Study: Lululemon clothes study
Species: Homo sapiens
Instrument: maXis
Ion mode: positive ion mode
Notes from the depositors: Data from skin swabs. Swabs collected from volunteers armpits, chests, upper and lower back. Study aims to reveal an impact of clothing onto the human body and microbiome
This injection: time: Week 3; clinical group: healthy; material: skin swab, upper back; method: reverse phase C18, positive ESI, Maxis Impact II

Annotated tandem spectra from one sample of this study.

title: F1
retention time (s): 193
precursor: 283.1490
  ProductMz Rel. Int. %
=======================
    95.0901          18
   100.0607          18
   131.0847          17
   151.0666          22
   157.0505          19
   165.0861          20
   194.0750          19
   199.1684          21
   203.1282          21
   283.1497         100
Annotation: No annotation.

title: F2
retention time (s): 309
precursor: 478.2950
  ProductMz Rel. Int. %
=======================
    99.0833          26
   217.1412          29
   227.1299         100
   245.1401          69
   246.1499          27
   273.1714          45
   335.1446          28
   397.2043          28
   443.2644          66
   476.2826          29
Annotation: Unknown.

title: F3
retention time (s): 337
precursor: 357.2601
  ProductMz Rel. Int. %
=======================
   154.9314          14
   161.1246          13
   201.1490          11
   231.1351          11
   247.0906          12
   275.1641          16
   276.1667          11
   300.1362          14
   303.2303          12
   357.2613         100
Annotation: No confident match or formula.

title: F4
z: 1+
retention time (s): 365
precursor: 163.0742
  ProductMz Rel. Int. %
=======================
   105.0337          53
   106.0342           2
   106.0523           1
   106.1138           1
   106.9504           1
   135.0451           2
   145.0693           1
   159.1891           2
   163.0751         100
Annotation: The ion is C10H11O2+.
Candidates, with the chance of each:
Allyl benzoate, C=CCOC(=O)c1ccccc1 as [M+H]+, p=0.37
Benzoylacetone, CC(=O)CC(=O)c1ccccc1 as [M+H]+, p=0.11
3-hydroxypropyl benzoate, O=C(OCCCO)c1ccccc1 as [M+H-H2O]+, p=0.06
something else, p=0.46
Annotated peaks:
m/z 105.0337 C7H5O+ loss of C3H6O
m/z 163.0751 precursor
